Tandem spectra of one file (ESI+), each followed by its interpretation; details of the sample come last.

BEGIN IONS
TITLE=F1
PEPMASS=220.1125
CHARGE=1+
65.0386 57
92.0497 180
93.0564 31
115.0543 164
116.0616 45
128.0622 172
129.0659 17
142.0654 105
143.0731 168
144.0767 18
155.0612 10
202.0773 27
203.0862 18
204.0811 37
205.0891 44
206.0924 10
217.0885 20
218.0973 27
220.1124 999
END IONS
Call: Ion formula C16H14N+; adduct and structure open. Likely class: Naphthalenes. Retention 15.6 min.
Annotated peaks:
- m/z 65.0386 C5H5+
- m/z 92.0497 C6H6N+
- m/z 93.0564 C6H7N+•
- m/z 115.0543 C9H7+
- m/z 116.0616 C9H8+•
- m/z 128.0622 C10H8+•
- m/z 142.0654 C10H8N+ (loss of C6H6)
- m/z 143.0731 C10H9N+•
- m/z 202.0773 C16H10+•
- m/z 203.0862 C16H11+ (loss of NH3)
- m/z 204.0811 C15H10N+ (loss of CH4)
- m/z 205.0891 C15H11N+•
- m/z 220.1124 C16H14N+ precursor

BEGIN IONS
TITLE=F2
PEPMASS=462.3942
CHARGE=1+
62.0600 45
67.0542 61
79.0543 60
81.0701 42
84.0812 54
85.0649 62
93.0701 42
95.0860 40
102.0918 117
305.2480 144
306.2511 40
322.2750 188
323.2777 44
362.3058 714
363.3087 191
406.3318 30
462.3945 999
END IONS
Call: Tentative composition C29H52NO3+. Retention 15.8 min.
Annotated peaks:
- m/z 62.0600 C2H8NO+
- m/z 67.0542 C5H7+
- m/z 79.0543 C6H7+
- m/z 81.0701 C6H9+
- m/z 84.0812 C5H10N+
- m/z 85.0649 C5H9O+
- m/z 93.0701 C7H9+
- m/z 95.0860 C7H11+
- m/z 102.0918 C5H12NO+
- m/z 305.2480 C20H33O2+
- m/z 322.2750 C20H36NO2+
- m/z 362.3058 C23H40NO2+
- m/z 406.3318 C25H44NO3+ (loss of C4H8)
- m/z 462.3945 C29H52NO3+ precursor
Chance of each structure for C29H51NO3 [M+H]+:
- CCC=CCC=CCC=CCCCCCCCC(=O)OCCN1C(C)(C)CC(O)CC1(C)C (in silico): 0.16
- not listed: 0.84

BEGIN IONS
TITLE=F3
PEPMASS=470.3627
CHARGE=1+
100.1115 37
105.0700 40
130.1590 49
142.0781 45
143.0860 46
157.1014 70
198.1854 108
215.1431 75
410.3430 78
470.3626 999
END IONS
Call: Tentative composition C30H48NO3+. Retention 14.6 min.
Annotated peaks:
- m/z 100.1115 C6H14N+
- m/z 105.0700 C8H9+
- m/z 130.1590 C8H20N+
- m/z 142.0781 C11H10+•
- m/z 143.0860 C11H11+
- m/z 157.1014 C12H13+
- m/z 198.1854 C12H24NO+
- m/z 215.1431 C15H19O+
- m/z 410.3430 C28H44NO+ (loss of C2H4O2)
- m/z 470.3626 C30H48NO3+ precursor

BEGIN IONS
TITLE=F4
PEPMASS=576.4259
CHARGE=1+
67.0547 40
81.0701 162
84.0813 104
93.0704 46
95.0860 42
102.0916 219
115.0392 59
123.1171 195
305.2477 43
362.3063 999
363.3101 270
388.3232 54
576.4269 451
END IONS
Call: Precursor ion composition C34H58NO6+; no structure assigned. Retention 16.8 min.
Annotated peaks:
- m/z 67.0547 C5H7+
- m/z 81.0701 C6H9+
- m/z 93.0704 C7H9+
- m/z 95.0860 C7H11+
- m/z 115.0392 C5H7O3+
- m/z 123.1171 C9H15+
- m/z 305.2477 C20H33O2+
- m/z 362.3063 C23H40NO2+
- m/z 388.3232 C25H42NO2+
- m/z 576.4269 C34H58NO6+ precursor

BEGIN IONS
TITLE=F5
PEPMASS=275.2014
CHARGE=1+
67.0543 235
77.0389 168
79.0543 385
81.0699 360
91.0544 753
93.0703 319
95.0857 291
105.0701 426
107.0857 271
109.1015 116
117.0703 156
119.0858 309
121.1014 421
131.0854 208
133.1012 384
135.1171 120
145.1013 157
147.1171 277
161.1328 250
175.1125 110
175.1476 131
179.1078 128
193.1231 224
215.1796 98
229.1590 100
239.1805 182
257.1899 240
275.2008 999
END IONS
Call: Ion formula C18H27O2+; adduct and structure open. Retention 16.5 min.
Annotated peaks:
- m/z 67.0543 C5H7+
- m/z 77.0389 C6H5+
- m/z 79.0543 C6H7+
- m/z 81.0699 C6H9+
- m/z 91.0544 C7H7+
- m/z 93.0703 C7H9+
- m/z 95.0857 C7H11+
- m/z 105.0701 C8H9+
- m/z 107.0857 C8H11+
- m/z 109.1015 C8H13+
- m/z 117.0703 C9H9+
- m/z 119.0858 C9H11+
- m/z 121.1014 C9H13+
- m/z 131.0854 C10H11+
- m/z 133.1012 C10H13+
- m/z 135.1171 C10H15+
- m/z 145.1013 C11H13+
- m/z 147.1171 C11H15+
- m/z 161.1328 C12H17+
- m/z 175.1125 C12H15O+
- m/z 175.1476 C13H19+
- m/z 179.1078 C11H15O2+ (loss of C7H12)
- m/z 193.1231 C12H17O2+ (loss of C6H10)
- m/z 215.1796 C16H23+ (loss of C2H4O2)
- m/z 229.1590 C16H21O+ (loss of C2H6O)
- m/z 239.1805 C18H23+ (loss of 2 H2O)
- m/z 257.1899 C18H25O+ (loss of H2O)
- m/z 275.2008 C18H27O2+ precursor

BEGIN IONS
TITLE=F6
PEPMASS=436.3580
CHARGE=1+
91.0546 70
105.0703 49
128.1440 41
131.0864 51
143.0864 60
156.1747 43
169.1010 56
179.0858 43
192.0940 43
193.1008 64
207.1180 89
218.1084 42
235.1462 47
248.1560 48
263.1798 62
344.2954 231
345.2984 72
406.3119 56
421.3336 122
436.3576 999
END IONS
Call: Formula only (level 4): C30H45NO, [M+H]+. Retention 15.4 min.
Annotated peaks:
- m/z 91.0546 C7H7+
- m/z 105.0703 C8H9+
- m/z 128.1440 C8H18N+
- m/z 131.0864 C10H11+
- m/z 143.0864 C11H11+
- m/z 156.1747 C10H22N+
- m/z 169.1010 C13H13+
- m/z 179.0858 C14H11+
- m/z 192.0940 C15H12+•
- m/z 193.1008 C15H13+
- m/z 207.1180 C16H15+
- m/z 218.1084 C17H14+•
- m/z 248.1560 C19H20+•
- m/z 263.1798 C20H23+
- m/z 344.2954 C23H38NO+ (loss of C7H8)
- m/z 406.3119 C28H40NO+ (loss of C2H6)
- m/z 421.3336 C29H43NO+•
- m/z 436.3576 C30H46NO+ precursor

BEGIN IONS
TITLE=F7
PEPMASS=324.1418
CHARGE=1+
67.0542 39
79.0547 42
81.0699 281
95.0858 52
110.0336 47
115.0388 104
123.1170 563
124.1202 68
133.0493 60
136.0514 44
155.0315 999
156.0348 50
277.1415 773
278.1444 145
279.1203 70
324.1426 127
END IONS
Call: Ion C14H23NNaO6+, likely [M+Na]+ of C14H23NO6; structure open. Likely class: Fatty Acyls. Retention 13.8 min.
Annotated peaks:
- m/z 79.0547 C6H7+
- m/z 81.0699 C6H9+
- m/z 95.0858 C7H11+
- m/z 115.0388 C5H7O3+
- m/z 123.1170 C9H15+
- m/z 133.0493 C5H9O4+
- m/z 155.0315 C5H8NaO4+
- m/z 279.1203 C13H20NaO5+ (loss of CH3NO)
- m/z 324.1426 C14H23NNaO6+ precursor

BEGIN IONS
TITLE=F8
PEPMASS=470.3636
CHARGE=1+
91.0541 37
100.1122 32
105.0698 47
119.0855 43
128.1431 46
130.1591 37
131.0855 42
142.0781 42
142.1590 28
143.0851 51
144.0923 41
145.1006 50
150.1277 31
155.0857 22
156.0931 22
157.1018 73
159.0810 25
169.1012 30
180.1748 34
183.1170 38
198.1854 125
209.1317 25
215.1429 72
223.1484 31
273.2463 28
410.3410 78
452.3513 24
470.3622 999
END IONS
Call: Ion formula C30H48NO3+; adduct and structure open. Retention 14.7 min.
Annotated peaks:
- m/z 91.0541 C7H7+
- m/z 100.1122 C6H14N+
- m/z 105.0698 C8H9+
- m/z 119.0855 C9H11+
- m/z 128.1431 C8H18N+
- m/z 130.1591 C8H20N+
- m/z 131.0855 C10H11+
- m/z 142.0781 C11H10+•
- m/z 142.1590 C9H20N+
- m/z 143.0851 C11H11+
- m/z 145.1006 C11H13+
- m/z 150.1277 C10H16N+
- m/z 155.0857 C12H11+
- m/z 156.0931 C12H12+•
- m/z 157.1018 C12H13+
- m/z 159.0810 C11H11O+
- m/z 169.1012 C13H13+
- m/z 180.1748 C12H22N+
- m/z 183.1170 C14H15+
- m/z 198.1854 C12H24NO+
- m/z 215.1429 C15H19O+
- m/z 223.1484 C17H19+
- m/z 273.2463 C19H31N+•
- m/z 410.3410 C28H44NO+ (loss of C2H4O2)
- m/z 452.3513 C30H46NO2+ (loss of H2O)
- m/z 470.3622 C30H48NO3+ precursor

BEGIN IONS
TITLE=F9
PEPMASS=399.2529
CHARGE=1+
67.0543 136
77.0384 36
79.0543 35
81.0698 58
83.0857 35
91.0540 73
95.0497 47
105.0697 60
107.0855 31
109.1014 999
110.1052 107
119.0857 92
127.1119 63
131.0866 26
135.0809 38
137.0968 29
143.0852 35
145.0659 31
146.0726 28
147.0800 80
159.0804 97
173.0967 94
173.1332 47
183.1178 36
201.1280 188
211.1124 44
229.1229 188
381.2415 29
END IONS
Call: Ion formula C25H35O4+; adduct and structure open. Likely class: Prenol lipids. Retention 14.8 min.
Annotated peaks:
- m/z 67.0543 C5H7+
- m/z 81.0698 C6H9+
- m/z 91.0540 C7H7+
- m/z 95.0497 C6H7O+
- m/z 105.0697 C8H9+
- m/z 109.1014 C8H13+
- m/z 119.0857 C9H11+
- m/z 127.1119 C8H15O+
- m/z 147.0800 C10H11O+
- m/z 159.0804 C11H11O+
- m/z 173.0967 C12H13O+
- m/z 173.1332 C13H17+
- m/z 201.1280 C14H17O+
- m/z 211.1124 C15H15O+
- m/z 229.1229 C15H17O2+

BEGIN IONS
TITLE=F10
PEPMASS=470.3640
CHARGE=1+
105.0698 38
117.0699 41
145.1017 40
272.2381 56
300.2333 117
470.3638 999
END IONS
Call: Ion formula C30H48NO3+; adduct and structure open. Retention 13.3 min.
Annotated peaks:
- m/z 105.0698 C8H9+
- m/z 117.0699 C9H9+
- m/z 145.1017 C11H13+
- m/z 272.2381 C19H30N+
- m/z 300.2333 C20H30NO+
- m/z 470.3638 C30H48NO3+ precursor
Chance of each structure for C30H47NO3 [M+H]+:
- CC(C)C1CCC2(C)C3CCC45CCCC4C2(CCC2C4(C)CCC(O)C2(C)C(=O)O4)C1N5C3: 0.14
- CC(C)C1CCC2(C)C3CCC45CCCC4C2(CCC2C4(C)CCCC2(C)C(=O)O4)C1N5C3O (in silico): 0.06
- not listed: 0.80

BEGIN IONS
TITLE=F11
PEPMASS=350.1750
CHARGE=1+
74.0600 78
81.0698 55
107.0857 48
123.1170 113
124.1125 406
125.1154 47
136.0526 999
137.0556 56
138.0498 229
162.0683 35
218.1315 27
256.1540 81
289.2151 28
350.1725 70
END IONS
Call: Precursor ion composition C22H24NO3+; no structure assigned. Retention 15.4 min.
Annotated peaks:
- m/z 74.0600 C3H8NO+
- m/z 81.0698 C6H9+
- m/z 107.0857 C8H11+
- m/z 123.1170 C9H15+
- m/z 124.1125 C8H14N+
- m/z 136.0526 C8H8O2+•
- m/z 350.1725 C22H24NO3+ precursor

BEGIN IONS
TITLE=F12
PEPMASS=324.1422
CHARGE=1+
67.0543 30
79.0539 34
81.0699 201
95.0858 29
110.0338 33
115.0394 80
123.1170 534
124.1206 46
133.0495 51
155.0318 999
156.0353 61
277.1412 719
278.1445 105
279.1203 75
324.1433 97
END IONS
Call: Ion C14H23NNaO6+, likely [M+Na]+ of C14H23NO6; structure open. Retention 13.9 min.
Annotated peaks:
- m/z 81.0699 C6H9+
- m/z 115.0394 C5H7O3+
- m/z 123.1170 C9H15+
- m/z 133.0495 C5H9O4+
- m/z 155.0318 C5H8NaO4+
- m/z 279.1203 C13H20NaO5+ (loss of CH3NO)
- m/z 324.1433 C14H23NNaO6+ precursor

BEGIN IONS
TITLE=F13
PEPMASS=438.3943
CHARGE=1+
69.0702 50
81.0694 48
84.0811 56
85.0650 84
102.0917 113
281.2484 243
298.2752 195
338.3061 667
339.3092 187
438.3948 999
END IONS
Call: Ion C27H52NO3+, likely [M+H]+ of C27H51NO3; structure open. Retention 16.1 min.
Annotated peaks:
- m/z 69.0702 C5H9+
- m/z 81.0694 C6H9+
- m/z 84.0811 C5H10N+
- m/z 85.0650 C5H9O+
- m/z 102.0917 C5H12NO+
- m/z 281.2484 C18H33O2+
- m/z 298.2752 C18H36NO2+
- m/z 338.3061 C21H40NO2+
- m/z 438.3948 C27H52NO3+ precursor

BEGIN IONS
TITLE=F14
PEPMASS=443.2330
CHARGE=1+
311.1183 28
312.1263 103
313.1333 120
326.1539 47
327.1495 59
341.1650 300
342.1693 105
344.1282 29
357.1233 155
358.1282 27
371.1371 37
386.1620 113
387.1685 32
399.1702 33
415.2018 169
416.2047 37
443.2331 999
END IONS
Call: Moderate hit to Rhodamine 6g, C(=O)(OCC)c1ccccc1-c1c2cc(C)c(=NCC)cc-2oc2cc(NCC)c(C)cc12; C28H30N2O3 as [M+H]+. The formula is firmer than the structure. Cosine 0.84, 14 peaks. Retention 14.2 min.
Annotated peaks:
- m/z 311.1183 C21H15N2O+
- m/z 312.1263 C21H16N2O+•
- m/z 313.1333 C21H17N2O+
- m/z 326.1539 C23H20NO+
- m/z 327.1495 C22H19N2O+
- m/z 341.1650 C23H21N2O+
- m/z 344.1282 C22H18NO3+ (loss of C6H13N)
- m/z 357.1233 C22H17N2O3+ (loss of C6H14)
- m/z 386.1620 C24H22N2O3+•
- m/z 399.1702 C25H23N2O3+ (loss of C3H8)
- m/z 415.2018 C26H27N2O3+ (loss of C2H4)
- m/z 443.2331 C28H31N2O3+ precursor

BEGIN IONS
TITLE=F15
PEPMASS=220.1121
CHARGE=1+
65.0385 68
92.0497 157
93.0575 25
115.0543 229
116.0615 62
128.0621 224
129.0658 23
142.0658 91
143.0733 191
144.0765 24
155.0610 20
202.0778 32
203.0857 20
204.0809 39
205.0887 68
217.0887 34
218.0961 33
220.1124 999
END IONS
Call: Ion formula C16H14N+; adduct and structure open. Retention 15.6 min.
Annotated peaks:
- m/z 65.0385 C5H5+
- m/z 92.0497 C6H6N+
- m/z 93.0575 C6H7N+•
- m/z 115.0543 C9H7+
- m/z 116.0615 C9H8+•
- m/z 128.0621 C10H8+•
- m/z 142.0658 C10H8N+ (loss of C6H6)
- m/z 143.0733 C10H9N+•
- m/z 202.0778 C16H10+•
- m/z 203.0857 C16H11+ (loss of NH3)
- m/z 204.0809 C15H10N+ (loss of CH4)
- m/z 205.0887 C15H11N+•
- m/z 220.1124 C16H14N+ precursor

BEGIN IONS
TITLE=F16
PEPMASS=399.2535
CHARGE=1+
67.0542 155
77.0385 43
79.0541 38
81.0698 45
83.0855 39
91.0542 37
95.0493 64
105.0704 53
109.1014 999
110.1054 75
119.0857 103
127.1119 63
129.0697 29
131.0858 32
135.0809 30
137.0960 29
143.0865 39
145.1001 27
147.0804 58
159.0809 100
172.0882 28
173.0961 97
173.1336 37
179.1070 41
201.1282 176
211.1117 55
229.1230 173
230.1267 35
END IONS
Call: Ion formula C25H35O4+; adduct and structure open. Retention 14.9 min.
Annotated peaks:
- m/z 67.0542 C5H7+
- m/z 77.0385 C6H5+
- m/z 81.0698 C6H9+
- m/z 95.0493 C6H7O+
- m/z 105.0704 C8H9+
- m/z 109.1014 C8H13+
- m/z 119.0857 C9H11+
- m/z 127.1119 C8H15O+
- m/z 147.0804 C10H11O+
- m/z 159.0809 C11H11O+
- m/z 173.0961 C12H13O+
- m/z 179.1070 C11H15O2+
- m/z 201.1282 C14H17O+
- m/z 211.1117 C15H15O+
- m/z 229.1230 C15H17O2+

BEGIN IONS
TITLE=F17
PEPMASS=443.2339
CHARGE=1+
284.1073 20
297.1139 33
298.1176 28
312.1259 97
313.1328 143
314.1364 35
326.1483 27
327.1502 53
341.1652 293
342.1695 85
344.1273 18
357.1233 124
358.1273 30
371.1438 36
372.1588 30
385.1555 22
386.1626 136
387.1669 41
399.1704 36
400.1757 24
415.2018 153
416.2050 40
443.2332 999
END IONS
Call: Rhodamine 6g, C28H30N2O3, [M+H]+, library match (level 2). SMILES CCN=c1cc2oc3cc(NCC)c(C)cc3c(-c3ccccc3C(=O)OCC)c-2cc1C. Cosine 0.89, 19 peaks. Retention 14.3 min.
Annotated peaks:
- m/z 284.1073 C20H14NO+
- m/z 297.1139 C21H15NO+•
- m/z 312.1259 C21H16N2O+•
- m/z 313.1328 C21H17N2O+
- m/z 327.1502 C22H19N2O+
- m/z 341.1652 C23H21N2O+
- m/z 344.1273 C22H18NO3+ (loss of C6H13N)
- m/z 357.1233 C22H17N2O3+ (loss of C6H14)
- m/z 372.1588 C24H22NO3+ (loss of C4H9N)
- m/z 385.1555 C24H21N2O3+ (loss of C4H10)
- m/z 386.1626 C24H22N2O3+•
- m/z 399.1704 C25H23N2O3+ (loss of C3H8)
- m/z 415.2018 C26H27N2O3+ (loss of C2H4)
- m/z 443.2332 C28H31N2O3+ precursor

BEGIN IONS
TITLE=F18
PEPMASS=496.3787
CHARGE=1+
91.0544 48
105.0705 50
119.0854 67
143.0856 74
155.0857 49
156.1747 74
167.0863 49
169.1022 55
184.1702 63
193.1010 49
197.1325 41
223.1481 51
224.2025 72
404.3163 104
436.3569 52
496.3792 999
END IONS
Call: Tentative composition C32H50NO3+. Retention 15.5 min.
Annotated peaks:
- m/z 91.0544 C7H7+
- m/z 105.0705 C8H9+
- m/z 119.0854 C9H11+
- m/z 143.0856 C11H11+
- m/z 155.0857 C12H11+
- m/z 156.1747 C10H22N+
- m/z 167.0863 C13H11+
- m/z 169.1022 C13H13+
- m/z 184.1702 C11H22NO+
- m/z 193.1010 C15H13+
- m/z 197.1325 C15H17+
- m/z 223.1481 C17H19+
- m/z 404.3163 C25H42NO3+ (loss of C7H8)
- m/z 436.3569 C30H46NO+ (loss of C2H4O2)
- m/z 496.3792 C32H50NO3+ precursor

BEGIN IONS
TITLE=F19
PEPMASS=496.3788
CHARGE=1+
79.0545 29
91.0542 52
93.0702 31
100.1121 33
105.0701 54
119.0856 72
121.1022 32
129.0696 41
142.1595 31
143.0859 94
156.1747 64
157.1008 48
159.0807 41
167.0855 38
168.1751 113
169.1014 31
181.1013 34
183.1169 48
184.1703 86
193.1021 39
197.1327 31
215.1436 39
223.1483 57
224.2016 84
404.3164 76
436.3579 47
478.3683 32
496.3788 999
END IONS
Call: Tentative composition C32H50NO3+. Retention 15.2 min.
Annotated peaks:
- m/z 79.0545 C6H7+
- m/z 91.0542 C7H7+
- m/z 93.0702 C7H9+
- m/z 100.1121 C6H14N+
- m/z 105.0701 C8H9+
- m/z 119.0856 C9H11+
- m/z 121.1022 C9H13+
- m/z 129.0696 C10H9+
- m/z 142.1595 C9H20N+
- m/z 143.0859 C11H11+
- m/z 156.1747 C10H22N+
- m/z 157.1008 C12H13+
- m/z 159.0807 C11H11O+
- m/z 167.0855 C13H11+
- m/z 168.1751 C11H22N+
- m/z 169.1014 C13H13+
- m/z 181.1013 C14H13+
- m/z 183.1169 C14H15+
- m/z 184.1703 C11H22NO+
- m/z 193.1021 C15H13+
- m/z 197.1327 C15H17+
- m/z 215.1436 C15H19O+
- m/z 223.1483 C17H19+
- m/z 224.2016 C14H26NO+
- m/z 404.3164 C25H42NO3+ (loss of C7H8)
- m/z 436.3579 C30H46NO+ (loss of C2H4O2)
- m/z 478.3683 C32H48NO2+ (loss of H2O)
- m/z 496.3788 C32H50NO3+ precursor

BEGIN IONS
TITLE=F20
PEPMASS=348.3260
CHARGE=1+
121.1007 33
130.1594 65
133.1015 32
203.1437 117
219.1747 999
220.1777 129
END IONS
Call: Ion formula C23H42NO+; adduct and structure open. Retention 14.2 min.
Annotated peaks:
- m/z 130.1594 C8H20N+
- m/z 219.1747 C15H23O+

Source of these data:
Species: Pseudo-nitzschia multistriata
Mass spectrometer: Bruker Daltonics maXis series
Sample: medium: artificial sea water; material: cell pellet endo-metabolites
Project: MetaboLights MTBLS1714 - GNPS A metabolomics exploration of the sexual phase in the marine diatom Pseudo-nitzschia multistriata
